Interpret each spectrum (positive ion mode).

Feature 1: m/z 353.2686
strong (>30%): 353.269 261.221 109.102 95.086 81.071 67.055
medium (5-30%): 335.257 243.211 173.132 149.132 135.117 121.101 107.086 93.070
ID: Ion formula C21H37O4+; adduct and structure open. Estimated probability 1.00.
Assigned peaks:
- 353.269 C21H37O4+ precursor
- 261.221 C18H29O+ (loss of C3H8O3)
- 243.211 C18H27+
- 173.132 C13H17+
- 149.132 C11H17+
- 135.117 C10H15+
- 121.101 C9H13+
- 109.102 C8H13+
- 107.086 C8H11+
- 95.086 C7H11+
- 93.070 C7H9+
- 81.071 C6H9+
- 67.055 C5H7+

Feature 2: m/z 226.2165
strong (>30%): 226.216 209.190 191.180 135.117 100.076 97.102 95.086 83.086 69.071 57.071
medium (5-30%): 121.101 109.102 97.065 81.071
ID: Ion formula C14H28NO+; adduct and structure open. Estimated probability 1.00.
Assigned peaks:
- 226.216 C14H28NO+ precursor
- 209.190 C14H25O+ (loss of NH3)
- 191.180 C14H23+ (loss of H2O + NH3)
- 121.101 C9H13+
- 109.102 C8H13+
- 100.076 C5H10NO+
- 97.102 C7H13+
- 97.065 C6H9O+
- 95.086 C7H11+
- 83.086 C6H11+
- 81.071 C6H9+
- 69.071 C5H9+
- 57.071 C4H9+

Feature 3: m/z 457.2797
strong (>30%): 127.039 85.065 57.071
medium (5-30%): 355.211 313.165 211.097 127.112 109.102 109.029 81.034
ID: Ion formula C24H41O8+; adduct and structure open. Estimated probability 0.99.
Assigned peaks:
- 313.165 C16H25O6+
- 211.097 C11H15O4+
- 127.112 C8H15O+
- 127.039 C6H7O3+
- 109.102 C8H13+
- 109.029 C6H5O2+
- 85.065 C5H9O+
- 81.034 C5H5O+
- 57.071 C4H9+

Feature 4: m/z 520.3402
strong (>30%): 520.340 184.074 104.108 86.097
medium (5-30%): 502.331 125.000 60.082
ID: Lipid: LPC 18:2 (C26H50NO7P, [M+H]+).
Assigned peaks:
- 520.340 C26H51NO7P+ precursor
- 502.331 C26H49NO6P+ (loss of H2O)
- 184.074 C5H15NO4P+
- 125.000 C2H6O4P+
- 104.108 C5H14NO+
- 86.097 C5H12N+
- 60.082 C3H10N+

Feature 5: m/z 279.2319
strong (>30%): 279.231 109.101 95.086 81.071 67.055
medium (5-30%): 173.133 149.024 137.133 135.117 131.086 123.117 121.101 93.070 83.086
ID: Ion formula C18H31O2+; adduct and structure open. Estimated probability 1.00.
Assigned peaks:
- 279.231 C18H31O2+ precursor
- 137.133 C10H17+
- 135.117 C10H15+
- 131.086 C10H11+
- 123.117 C9H15+
- 121.101 C9H13+
- 109.101 C8H13+
- 95.086 C7H11+
- 93.070 C7H9+
- 83.086 C6H11+
- 81.071 C6H9+
- 67.055 C5H7+

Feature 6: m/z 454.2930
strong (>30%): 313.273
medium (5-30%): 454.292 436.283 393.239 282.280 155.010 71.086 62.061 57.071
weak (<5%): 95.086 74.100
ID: LPE 16:0, C21H44NO7P, [M+H]+; lysophosphatidylethanolamine by its class-specific fragments. The spectrum gives chain length, not branching or attachment site.
Assigned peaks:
- 454.292 C21H45NO7P+ precursor
- 436.283 C21H43NO6P+ (loss of H2O)
- 282.280 C18H36NO+
- 155.010 C3H8O5P+
- 95.086 C7H11+
- 71.086 C5H11+
- 62.061 C2H8NO+
- 57.071 C4H9+

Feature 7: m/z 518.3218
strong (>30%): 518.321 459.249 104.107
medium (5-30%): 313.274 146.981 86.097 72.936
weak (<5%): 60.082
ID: LPC 16:0, C24H50NO7P, [M+Na]+ (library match). The spectrum gives chain length, not branching or attachment site.
Assigned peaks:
- 518.321 C24H50NNaO7P+ precursor
- 459.249 C21H41NaO7P+ (loss of C3H9N)
- 146.981 C2H5NaO4P+
- 104.107 C5H14NO+
- 86.097 C5H12N+

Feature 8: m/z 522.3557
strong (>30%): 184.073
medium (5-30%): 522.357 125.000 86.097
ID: Lipid: LPC 18:1 (C26H52NO7P, [M+H]+).
Assigned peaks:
- 522.357 C26H53NO7P+ precursor
- 184.073 C5H15NO4P+
- 125.000 C2H6O4P+
- 86.097 C5H12N+

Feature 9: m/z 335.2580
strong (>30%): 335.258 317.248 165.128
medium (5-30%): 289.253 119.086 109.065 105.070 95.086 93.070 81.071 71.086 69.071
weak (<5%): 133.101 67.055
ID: Ion formula C21H35O3+; adduct and structure open. Estimated probability 0.99.
Assigned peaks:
- 335.258 C21H35O3+ precursor
- 317.248 C21H33O2+ (loss of H2O)
- 289.253 C20H33O+ (loss of CH2O2)
- 165.128 C11H17O+
- 133.101 C10H13+
- 119.086 C9H11+
- 109.065 C7H9O+
- 105.070 C8H9+
- 95.086 C7H11+
- 93.070 C7H9+
- 81.071 C6H9+
- 71.086 C5H11+
- 69.071 C5H9+
- 67.055 C5H7+

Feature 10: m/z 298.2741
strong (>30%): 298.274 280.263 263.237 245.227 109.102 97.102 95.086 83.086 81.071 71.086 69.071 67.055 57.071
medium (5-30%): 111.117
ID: Ion formula C18H36NO2+; adduct and structure open. Estimated probability 1.00.
Assigned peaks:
- 298.274 C18H36NO2+ precursor
- 280.263 C18H34NO+ (loss of H2O)
- 263.237 C18H31O+ (loss of H2O + NH3)
- 245.227 C18H29+ (loss of 2 H2O + NH3)
- 111.117 C8H15+
- 109.102 C8H13+
- 97.102 C7H13+
- 95.086 C7H11+
- 83.086 C6H11+
- 81.071 C6H9+
- 71.086 C5H11+
- 69.071 C5H9+
- 67.055 C5H7+
- 57.071 C4H9+

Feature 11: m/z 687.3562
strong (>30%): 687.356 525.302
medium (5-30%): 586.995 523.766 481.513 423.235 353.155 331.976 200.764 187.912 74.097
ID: Unassigned.

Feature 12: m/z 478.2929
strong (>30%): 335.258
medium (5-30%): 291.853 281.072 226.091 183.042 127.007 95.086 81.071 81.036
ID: Ion formula C23H45NO7P+; adduct and structure open. This ion alone may not settle the call. Estimated probability 0.97.
Assigned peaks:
- 335.258 C21H35O3+
- 183.042 C5H12O5P+
- 95.086 C7H11+
- 81.071 C6H9+

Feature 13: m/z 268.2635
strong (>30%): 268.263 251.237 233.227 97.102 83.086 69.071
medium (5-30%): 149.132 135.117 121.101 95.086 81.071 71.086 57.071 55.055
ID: Ion formula C17H34NO+; adduct and structure open. Estimated probability 1.00.
Assigned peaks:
- 268.263 C17H34NO+ precursor
- 251.237 C17H31O+ (loss of NH3)
- 233.227 C17H29+ (loss of H2O + NH3)
- 135.117 C10H15+
- 121.101 C9H13+
- 97.102 C7H13+
- 95.086 C7H11+
- 83.086 C6H11+
- 81.071 C6H9+
- 71.086 C5H11+
- 69.071 C5H9+
- 57.071 C4H9+
- 55.055 C4H7+

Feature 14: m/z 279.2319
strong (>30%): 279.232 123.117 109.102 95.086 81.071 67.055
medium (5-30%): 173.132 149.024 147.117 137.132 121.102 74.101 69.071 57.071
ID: Ion formula C18H31O2+; adduct and structure open. Estimated probability 1.00.
Assigned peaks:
- 279.232 C18H31O2+ precursor
- 147.117 C11H15+
- 137.132 C10H17+
- 123.117 C9H15+
- 121.102 C9H13+
- 109.102 C8H13+
- 95.086 C7H11+
- 81.071 C6H9+
- 69.071 C5H9+
- 67.055 C5H7+
- 57.071 C4H9+

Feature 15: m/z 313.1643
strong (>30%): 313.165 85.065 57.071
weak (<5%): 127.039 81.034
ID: No confident match or formula.

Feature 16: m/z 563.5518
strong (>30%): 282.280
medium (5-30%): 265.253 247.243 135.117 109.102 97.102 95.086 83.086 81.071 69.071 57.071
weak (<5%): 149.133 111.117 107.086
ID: Ion formula C36H71N2O2+; adduct and structure open. Estimated probability 1.00.
Assigned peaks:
- 282.280 C18H36NO+
- 265.253 C18H33O+
- 247.243 C18H31+
- 149.133 C11H17+
- 135.117 C10H15+
- 111.117 C8H15+
- 109.102 C8H13+
- 107.086 C8H11+
- 97.102 C7H13+
- 95.086 C7H11+
- 83.086 C6H11+
- 81.071 C6H9+
- 69.071 C5H9+
- 57.071 C4H9+

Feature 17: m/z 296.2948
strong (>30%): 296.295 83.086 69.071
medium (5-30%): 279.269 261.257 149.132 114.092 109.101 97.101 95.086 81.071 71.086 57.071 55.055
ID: Ion formula C19H38NO+; adduct and structure open. Estimated probability 1.00.
Assigned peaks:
- 296.295 C19H38NO+ precursor
- 279.269 C19H35O+ (loss of NH3)
- 149.132 C11H17+
- 114.092 C6H12NO+
- 109.101 C8H13+
- 97.101 C7H13+
- 95.086 C7H11+
- 83.086 C6H11+
- 81.071 C6H9+
- 71.086 C5H11+
- 69.071 C5H9+
- 57.071 C4H9+
- 55.055 C4H7+

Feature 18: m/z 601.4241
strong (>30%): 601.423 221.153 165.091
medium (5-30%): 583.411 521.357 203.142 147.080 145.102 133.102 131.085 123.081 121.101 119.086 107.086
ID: Ion formula C40H57O4+; adduct and structure open. Estimated probability 1.00.
Assigned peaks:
- 601.423 C40H57O4+ precursor
- 221.153 C14H21O2+
- 165.091 C10H13O2+
- 147.080 C10H11O+
- 145.102 C11H13+
- 133.102 C10H13+
- 131.085 C10H11+
- 123.081 C8H11O+
- 121.101 C9H13+
- 119.086 C9H11+
- 107.086 C8H11+

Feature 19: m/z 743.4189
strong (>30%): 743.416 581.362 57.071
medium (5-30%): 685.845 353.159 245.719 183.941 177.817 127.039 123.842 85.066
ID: Unassigned.

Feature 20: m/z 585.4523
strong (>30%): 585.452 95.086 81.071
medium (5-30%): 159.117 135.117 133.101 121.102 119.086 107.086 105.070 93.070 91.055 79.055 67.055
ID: Ion formula C37H61O5+; adduct and structure open. Estimated probability 0.97.
Assigned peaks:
- 585.452 C37H61O5+ precursor
- 159.117 C12H15+
- 135.117 C10H15+
- 133.101 C10H13+
- 121.102 C9H13+
- 119.086 C9H11+
- 107.086 C8H11+
- 105.070 C8H9+
- 95.086 C7H11+
- 93.070 C7H9+
- 91.055 C7H7+
- 81.071 C6H9+
- 79.055 C6H7+
- 67.055 C5H7+

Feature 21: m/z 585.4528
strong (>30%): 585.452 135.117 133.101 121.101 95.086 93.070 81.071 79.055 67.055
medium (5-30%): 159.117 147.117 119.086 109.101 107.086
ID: Ion formula C37H61O5+; adduct and structure open. Estimated probability 0.97.
Assigned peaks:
- 585.452 C37H61O5+ precursor
- 159.117 C12H15+
- 147.117 C11H15+
- 135.117 C10H15+
- 133.101 C10H13+
- 121.101 C9H13+
- 119.086 C9H11+
- 109.101 C8H13+
- 107.086 C8H11+
- 95.086 C7H11+
- 93.070 C7H9+
- 81.071 C6H9+
- 79.055 C6H7+
- 67.055 C5H7+

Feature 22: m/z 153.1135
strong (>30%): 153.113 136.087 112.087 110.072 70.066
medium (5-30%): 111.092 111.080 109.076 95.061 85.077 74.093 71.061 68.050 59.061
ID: Ion formula C7H13N4+; adduct and structure open. Estimated probability 1.00.
Assigned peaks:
- 153.113 C7H13N4+ precursor
- 136.087 C7H10N3+ (loss of NH3)
- 112.087 C5H10N3+ (loss of C2H3N)
- 111.092 C6H11N2+ (loss of CH2N2)
- 110.072 C5H8N3+ (loss of C2H5N)
- 109.076 C6H9N2+ (loss of CH4N2)
- 95.061 C5H7N2+ (loss of C2H6N2)
- 85.077 C4H9N2+ (loss of C3H4N2)
- 71.061 C3H7N2+ (loss of C4H6N2)
- 70.066 C4H8N+ (loss of C3H5N3)
- 68.050 C4H6N+ (loss of C3H7N3)
- 59.061 C2H7N2+ (loss of C5H6N2)

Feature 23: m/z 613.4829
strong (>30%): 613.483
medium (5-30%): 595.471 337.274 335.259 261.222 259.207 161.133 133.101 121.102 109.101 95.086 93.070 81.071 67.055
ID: Ion formula C39H65O5+; adduct and structure open. Estimated probability 1.00.
Assigned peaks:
- 613.483 C39H65O5+ precursor
- 337.274 C21H37O3+
- 335.259 C21H35O3+
- 261.222 C18H29O+
- 259.207 C18H27O+
- 161.133 C12H17+
- 133.101 C10H13+
- 121.102 C9H13+
- 109.101 C8H13+
- 95.086 C7H11+
- 93.070 C7H9+
- 81.071 C6H9+
- 67.055 C5H7+

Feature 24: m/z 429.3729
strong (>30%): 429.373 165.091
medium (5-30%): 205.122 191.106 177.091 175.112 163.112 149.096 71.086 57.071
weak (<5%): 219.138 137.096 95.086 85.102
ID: Ion formula C29H49O2+; adduct and structure open. Estimated probability 0.99.
Assigned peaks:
- 429.373 C29H49O2+ precursor
- 219.138 C14H19O2+
- 205.122 C13H17O2+
- 191.106 C12H15O2+
- 177.091 C11H13O2+
- 175.112 C12H15O+
- 165.091 C10H13O2+
- 163.112 C11H15O+
- 149.096 C10H13O+
- 137.096 C9H13O+
- 95.086 C7H11+
- 85.102 C6H13+
- 71.086 C5H11+
- 57.071 C4H9+
Ranked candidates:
- 0.12 Cc1c(C)c2c(c(C)c1O)C=CC(C)(CCCC(C)CCCC(C)CCCC(C)C)O2 as [M+H]+
- 0.09 Tocopherylquinone, CC1=C(C)C(=O)C(CCC(C)(O)CCCC(C)CCCC(C)CCCC(C)C)=C(C)C1=O as [M+H-H2O]+
- 0.04 Cc1c(C)c2c(c(C)c1O)CCC(C)(CCCC(C)CCCC(C)CCCC(C)(C)O)O2 as [M+H-H2O]+
- 0.03 13-hydroxy-alpha-tocopherol, Cc1c(C)c2c(c(C)c1O)CCC(C)(CCCC(C)CCCC(C)CCCC(C)CO)O2 as [M+H-H2O]+
- 0.72 none of these
